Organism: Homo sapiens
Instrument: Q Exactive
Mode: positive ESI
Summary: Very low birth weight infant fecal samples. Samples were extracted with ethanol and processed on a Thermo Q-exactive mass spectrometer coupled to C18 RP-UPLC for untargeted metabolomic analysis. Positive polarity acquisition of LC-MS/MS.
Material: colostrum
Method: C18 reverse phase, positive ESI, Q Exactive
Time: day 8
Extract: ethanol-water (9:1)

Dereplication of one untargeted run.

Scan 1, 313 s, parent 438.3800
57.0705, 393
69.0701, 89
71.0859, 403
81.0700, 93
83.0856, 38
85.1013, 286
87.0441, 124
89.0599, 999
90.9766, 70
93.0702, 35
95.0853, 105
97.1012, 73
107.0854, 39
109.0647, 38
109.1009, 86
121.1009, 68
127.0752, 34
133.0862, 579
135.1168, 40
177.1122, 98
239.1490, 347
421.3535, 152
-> C23H52NO6+; most likely C23H48O6 as [M+NH4]+. No structure assigned. Likely class: Organooxygen compounds.
Candidates for C23H48O6 [M+NH4]+, with the chance of each: 2-[2-[2-[2-(2-tridecoxyethoxy)ethoxy]ethoxy]ethoxy]ethanol, CCCCCCCCCCCCCOCCOCCOCCOCCOCCO 0.30 | something else 0.70
Peak formulas, by exact mass: m/z 421.3535 C23H49O6+ loss of NH3 | m/z 239.1490 C10H23O6+ loss of C13H29N | m/z 135.1168 C10H15+ | m/z 121.1009 C9H13+ | m/z 109.1009 C8H13+ | m/z 97.1012 C7H13+ | m/z 95.0853 C7H11+ | m/z 87.0441 C4H7O2+ | m/z 85.1013 C6H13+ | m/z 81.0700 C6H9+ | m/z 71.0859 C5H11+ | m/z 69.0701 C5H9+ | m/z 57.0705 C4H9+

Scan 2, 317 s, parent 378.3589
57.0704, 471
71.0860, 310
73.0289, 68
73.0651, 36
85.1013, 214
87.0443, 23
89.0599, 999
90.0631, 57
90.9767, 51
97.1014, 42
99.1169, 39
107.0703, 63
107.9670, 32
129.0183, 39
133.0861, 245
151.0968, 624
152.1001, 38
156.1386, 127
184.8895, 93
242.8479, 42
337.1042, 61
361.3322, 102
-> C21H48NO4+; most likely C21H44O4 as [M+NH4]+. No structure assigned. Likely class: Organooxygen compounds.
Candidates for C21H44O4 [M+NH4]+, with the chance of each: 2-[2-(2-pentadecoxyethoxy)ethoxy]ethanol, CCCCCCCCCCCCCCCOCCOCCOCCO 0.30 | something else 0.70
Peak formulas, by exact mass: m/z 361.3322 C21H45O4+ loss of NH3 | m/z 156.1386 C9H18NO+ | m/z 151.0968 C6H15O4+ | m/z 107.0703 C4H11O3+ | m/z 97.1014 C7H13+ | m/z 85.1013 C6H13+ | m/z 73.0289 C3H5O2+ | m/z 71.0860 C5H11+ | m/z 57.0704 C4H9+

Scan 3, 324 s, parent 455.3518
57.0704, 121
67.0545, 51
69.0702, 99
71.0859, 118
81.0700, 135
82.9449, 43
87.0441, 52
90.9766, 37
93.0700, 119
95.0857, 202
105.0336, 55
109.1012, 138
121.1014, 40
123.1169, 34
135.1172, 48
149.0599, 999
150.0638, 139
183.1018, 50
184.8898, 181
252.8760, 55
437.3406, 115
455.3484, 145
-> Ion formula C30H47O3+; adduct and structure open.
Peak formulas, by exact mass: m/z 455.3484 C30H47O3+ (precursor) | m/z 437.3406 C30H45O2+ loss of H2O | m/z 183.1018 C10H15O3+ | m/z 149.0599 C9H9O2+ | m/z 135.1172 C10H15+ | m/z 109.1012 C8H13+ | m/z 105.0336 C7H5O+ | m/z 95.0857 C7H11+ | m/z 93.0700 C7H9+ | m/z 87.0441 C4H7O2+ | m/z 81.0700 C6H9+ | m/z 71.0859 C5H11+ | m/z 69.0702 C5H9+ | m/z 67.0545 C5H7+ | m/z 57.0704 C4H9+
